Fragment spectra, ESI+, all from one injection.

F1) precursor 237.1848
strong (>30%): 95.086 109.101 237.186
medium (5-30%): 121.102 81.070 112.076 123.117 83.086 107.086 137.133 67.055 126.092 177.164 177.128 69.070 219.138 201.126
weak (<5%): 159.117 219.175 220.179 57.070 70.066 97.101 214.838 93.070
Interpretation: Ion formula C15H25O2+; adduct and structure open. Confidence 1.00. Eluted at 3.2 min.
Peak assignments: 237.186 precursor | 219.175 C15H23O+ (loss of H2O) | 177.164 C13H21+ (loss of C2H4O2) | 177.128 C12H17O+ (loss of C3H8O) | 159.117 C12H15+ (loss of C3H10O2) | 137.133 C10H17+ | 123.117 C9H15+ | 121.102 C9H13+ | 109.101 C8H13+ | 107.086 C8H11+ | 97.101 C7H13+ | 95.086 C7H11+ | 93.070 C7H9+ | 83.086 C6H11+ | 81.070 C6H9+ | 69.070 C5H9+ | 67.055 C5H7+ | 57.070 C4H9+

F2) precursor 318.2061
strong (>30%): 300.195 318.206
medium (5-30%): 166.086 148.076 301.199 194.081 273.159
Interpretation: Ion formula C19H28NO3+; adduct and structure open. Confidence 1.00. Eluted at 3.2 min.
Peak assignments: 318.206 precursor | 300.195 C19H26NO2+ (loss of H2O) | 194.081 C10H12NO3+ | 166.086 C9H12NO2+ | 148.076 C9H10NO+

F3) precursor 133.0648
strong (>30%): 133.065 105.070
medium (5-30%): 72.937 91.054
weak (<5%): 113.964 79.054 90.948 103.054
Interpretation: Ion formula C9H9O+; adduct and structure open. Confidence 1.00. Eluted at 3.3 min.
Peak assignments: 133.065 precursor | 105.070 C8H9+ (loss of CO) | 103.054 C8H7+ (loss of CH2O) | 91.054 C7H7+ (loss of C2H2O) | 79.054 C6H7+ (loss of C3H2O)

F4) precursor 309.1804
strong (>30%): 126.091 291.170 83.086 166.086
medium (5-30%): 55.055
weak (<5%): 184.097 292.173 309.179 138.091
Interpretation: Ion formula probably C16H25N2O4+. Another ion of the same compound would help confirm this. Confidence 0.71. Eluted at 3.3 min.
Peak assignments: 309.179 precursor | 291.170 C16H23N2O3+ (loss of H2O) | 184.097 C9H14NO3+ | 166.086 C9H12NO2+ | 138.091 C8H12NO+ | 126.091 C7H12NO+ | 83.086 C6H11+ | 55.055 C4H7+

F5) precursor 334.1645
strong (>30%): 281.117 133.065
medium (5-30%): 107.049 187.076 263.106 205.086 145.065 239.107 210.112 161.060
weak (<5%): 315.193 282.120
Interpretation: Ion C18H24NO5+, likely [M+NH4]+ of C18H20O5; structure open. Confidence 0.97. Eluted at 3.3 min.
Peak assignments: 281.117 C18H17O3+ (loss of 2 H2O + NH3) | 263.106 C18H15O2+ (loss of H9NO3) | 239.107 C16H15O2+ (loss of C2H9NO3) | 210.112 C11H16NO3+ | 205.086 C12H13O3+ | 187.076 C12H11O2+ | 161.060 C10H9O2+ | 145.065 C10H9O+ | 133.065 C9H9O+ | 107.049 C7H7O+

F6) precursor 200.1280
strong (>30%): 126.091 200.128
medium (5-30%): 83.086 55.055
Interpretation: Ion formula C10H18NO3+; adduct and structure open. Confidence 1.00. Eluted at 3.3 min.
Peak assignments: 200.128 precursor | 126.091 C7H12NO+ (loss of C3H6O2) | 83.086 C6H11+ | 55.055 C4H7+

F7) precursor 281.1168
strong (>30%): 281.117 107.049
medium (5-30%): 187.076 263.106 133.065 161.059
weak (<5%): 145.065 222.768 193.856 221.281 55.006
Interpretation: Ion formula C18H17O3+; adduct and structure open. Confidence 1.00. Eluted at 3.3 min.
Peak assignments: 281.117 precursor | 263.106 C18H15O2+ (loss of H2O) | 187.076 C12H11O2+ (loss of C6H6O) | 161.059 C10H9O2+ | 145.065 C10H9O+ | 133.065 C9H9O+ | 107.049 C7H7O+

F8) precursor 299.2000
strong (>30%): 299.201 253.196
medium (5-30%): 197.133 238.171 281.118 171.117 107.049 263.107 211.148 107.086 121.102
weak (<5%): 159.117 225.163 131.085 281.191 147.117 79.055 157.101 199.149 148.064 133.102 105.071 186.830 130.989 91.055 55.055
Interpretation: Ion formula probably C20H27O2+. Confidence 0.50. Eluted at 3.3 min.
Peak assignments: 299.201 precursor | 281.191 C20H25O+ (loss of H2O) | 253.196 C19H25+ (loss of CH2O2) | 238.171 C18H22+• | 225.163 C17H21+ (loss of C3H6O2) | 211.148 C16H19+ (loss of C4H8O2) | 199.149 C15H19+ | 197.133 C15H17+ | 171.117 C13H15+ | 159.117 C12H15+ | 157.101 C12H13+ | 147.117 C11H15+ | 133.102 C10H13+ | 131.085 C10H11+ | 121.102 C9H13+ | 107.086 C8H11+ | 107.049 C7H7O+ | 105.071 C8H9+ | 91.055 C7H7+ | 79.055 C6H7+ | 55.055 C4H7+

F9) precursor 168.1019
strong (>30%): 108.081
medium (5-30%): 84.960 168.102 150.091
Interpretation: Ion C9H14NO2+, likely [M+H]+ of C9H13NO2; structure open. Confidence 0.99. Eluted at 3.4 min.
Peak assignments: 168.102 precursor | 150.091 C9H12NO+ (loss of H2O) | 108.081 C7H10N+ (loss of C2H4O2)

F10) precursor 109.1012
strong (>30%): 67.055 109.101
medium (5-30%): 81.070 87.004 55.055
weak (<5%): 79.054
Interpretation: Ion formula C8H13+; adduct and structure open. Confidence 1.00. Eluted at 3.4 min.
Peak assignments: 109.101 precursor | 81.070 C6H9+ (loss of C2H4) | 79.054 C6H7+ (loss of C2H6) | 67.055 C5H7+ (loss of C3H6) | 55.055 C4H7+ (loss of C4H6)

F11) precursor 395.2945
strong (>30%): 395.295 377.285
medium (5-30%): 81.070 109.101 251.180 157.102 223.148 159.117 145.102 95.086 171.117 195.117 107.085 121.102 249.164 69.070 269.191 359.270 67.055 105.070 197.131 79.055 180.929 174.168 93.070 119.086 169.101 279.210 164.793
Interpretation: Ion formula C27H39O2+; adduct and structure open. Likely class: Steroids and steroid derivatives. Confidence 0.99. Eluted at 3.4 min.
Peak assignments: 395.295 precursor | 377.285 C27H37O+ (loss of H2O) | 279.210 C21H27+ | 269.191 C19H25O+ | 251.180 C19H23+ | 249.164 C19H21+ | 223.148 C17H19+ | 195.117 C15H15+ | 171.117 C13H15+ | 169.101 C13H13+ | 159.117 C12H15+ | 157.102 C12H13+ | 145.102 C11H13+ | 121.102 C9H13+ | 119.086 C9H11+ | 109.101 C8H13+ | 107.085 C8H11+ | 105.070 C8H9+ | 95.086 C7H11+ | 93.070 C7H9+ | 81.070 C6H9+ | 79.055 C6H7+ | 69.070 C5H9+ | 67.055 C5H7+

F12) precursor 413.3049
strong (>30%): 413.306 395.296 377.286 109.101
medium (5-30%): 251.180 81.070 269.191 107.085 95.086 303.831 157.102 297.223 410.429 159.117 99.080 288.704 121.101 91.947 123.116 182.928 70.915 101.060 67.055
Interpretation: Ion formula C27H41O3+; adduct and structure open. Likely class: Steroids and steroid derivatives. Confidence 1.00. Eluted at 3.4 min.
Peak assignments: 413.306 precursor | 395.296 C27H39O2+ (loss of H2O) | 377.286 C27H37O+ (loss of 2 H2O) | 297.223 C21H29O+ | 269.191 C19H25O+ | 251.180 C19H23+ | 159.117 C12H15+ | 157.102 C12H13+ | 123.116 C9H15+ | 121.101 C9H13+ | 109.101 C8H13+ | 107.085 C8H11+ | 101.060 C5H9O2+ | 99.080 C6H11O+ | 95.086 C7H11+ | 81.070 C6H9+ | 67.055 C5H7+

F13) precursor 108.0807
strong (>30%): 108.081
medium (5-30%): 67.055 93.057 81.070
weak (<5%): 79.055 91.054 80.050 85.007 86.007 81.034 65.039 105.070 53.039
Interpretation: Ion formula C7H10N+; adduct and structure open. Confidence 1.00. Eluted at 3.4 min.
Peak assignments: 108.081 precursor | 93.057 C6H7N+• | 91.054 C7H7+ (loss of NH3) | 81.070 C6H9+ (loss of HCN) | 80.050 C5H6N+ (loss of C2H4) | 79.055 C6H7+ (loss of CH3N) | 67.055 C5H7+ (loss of C2H3N) | 65.039 C5H5+ (loss of C2H5N) | 53.039 C4H5+ (loss of C3H5N)

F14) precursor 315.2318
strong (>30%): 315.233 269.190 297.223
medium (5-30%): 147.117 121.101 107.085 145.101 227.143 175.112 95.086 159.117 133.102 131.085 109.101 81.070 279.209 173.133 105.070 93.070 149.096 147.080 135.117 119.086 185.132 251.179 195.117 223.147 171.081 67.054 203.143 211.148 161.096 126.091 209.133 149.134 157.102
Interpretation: Ion formula C21H31O2+; adduct and structure open. Confidence 1.00. Eluted at 3.5 min.
Peak assignments: 315.233 precursor | 297.223 C21H29O+ (loss of H2O) | 269.190 C19H25O+ (loss of C2H6O) | 251.179 C19H23+ (loss of C2H8O2) | 227.143 C16H19O+ (loss of C5H12O) | 211.148 C16H19+ | 203.143 C14H19O+ | 185.132 C14H17+ | 175.112 C12H15O+ | 173.133 C13H17+ | 171.081 C12H11O+ | 161.096 C11H13O+ | 159.117 C12H15+ | 157.102 C12H13+ | 149.134 C11H17+ | 149.096 C10H13O+ | 147.117 C11H15+ | 147.080 C10H11O+ | 145.101 C11H13+ | 135.117 C10H15+ | 133.102 C10H13+ | 131.085 C10H11+ | 121.101 C9H13+ | 119.086 C9H11+ | 109.101 C8H13+ | 107.085 C8H11+ | 105.070 C8H9+ | 95.086 C7H11+ | 93.070 C7H9+ | 81.070 C6H9+ | 67.054 C5H7+

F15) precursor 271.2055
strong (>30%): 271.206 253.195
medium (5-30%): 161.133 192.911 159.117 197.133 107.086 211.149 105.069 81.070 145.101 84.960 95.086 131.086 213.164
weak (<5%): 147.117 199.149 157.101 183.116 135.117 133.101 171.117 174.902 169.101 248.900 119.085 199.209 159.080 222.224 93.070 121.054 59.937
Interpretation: Ion formula C19H27O+; adduct and structure open. Confidence 1.00. Eluted at 3.5 min.
Peak assignments: 271.206 precursor | 253.195 C19H25+ (loss of H2O) | 213.164 C16H21+ (loss of C3H6O) | 211.149 C16H19+ (loss of C3H8O) | 199.149 C15H19+ (loss of C4H8O) | 197.133 C15H17+ (loss of C4H10O) | 183.116 C14H15+ (loss of C5H12O) | 171.117 C13H15+ | 169.101 C13H13+ | 161.133 C12H17+ | 159.117 C12H15+ | 159.080 C11H11O+ | 157.101 C12H13+ | 147.117 C11H15+ | 145.101 C11H13+ | 135.117 C10H15+ | 133.101 C10H13+ | 131.086 C10H11+ | 119.085 C9H11+ | 107.086 C8H11+ | 105.069 C8H9+ | 95.086 C7H11+ | 93.070 C7H9+ | 81.070 C6H9+

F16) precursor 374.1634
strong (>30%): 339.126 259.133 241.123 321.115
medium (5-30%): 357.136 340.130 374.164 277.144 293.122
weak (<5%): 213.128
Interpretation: Ion C17H28NO6S+, likely [M+NH4]+ of C17H24O6S; structure open. Confidence 0.98. Eluted at 3.5 min.
Peak assignments: 374.164 precursor | 357.136 C17H25O6S+ (loss of NH3) | 339.126 C17H23O5S+ (loss of H2O + NH3) | 321.115 C17H21O4S+ (loss of 2 H2O + NH3) | 293.122 C16H21O3S+ (loss of CH7NO3) | 277.144 C16H21O4+ (loss of CH7NO2S) | 259.133 C16H19O3+ | 241.123 C16H17O2+ | 213.128 C15H17O+

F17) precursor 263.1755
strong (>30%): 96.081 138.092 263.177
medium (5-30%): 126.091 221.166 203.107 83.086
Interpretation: Ion formula probably C15H23N2O2+. Confidence 0.58. Eluted at 3.5 min.
Peak assignments: 263.177 precursor | 221.166 C13H21N2O+ (loss of C2H2O) | 203.107 C13H15O2+ (loss of C2H8N2) | 138.092 C8H12NO+ | 126.091 C7H12NO+ | 96.081 C6H10N+ | 83.086 C6H11+

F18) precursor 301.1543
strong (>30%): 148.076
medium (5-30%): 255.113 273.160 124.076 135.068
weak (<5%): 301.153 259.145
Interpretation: Ion formula C17H21N2O3+; adduct and structure open. Confidence 1.00. Eluted at 3.5 min.
Peak assignments: 301.153 precursor | 273.160 C16H21N2O2+ (loss of CO) | 259.145 C15H19N2O2+ (loss of C2H2O) | 255.113 C15H15N2O2+ (loss of C2H6O) | 148.076 C9H10NO+ | 124.076 C7H10NO+

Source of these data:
Sample origin: Rattus norvegicus
MS platform: Q Exactive
Preparation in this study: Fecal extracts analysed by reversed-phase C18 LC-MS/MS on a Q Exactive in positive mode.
Material: feces
Treatment: control diet
Setting: normal light-dark cycle
Project: ONR Primary - Rat - fecal
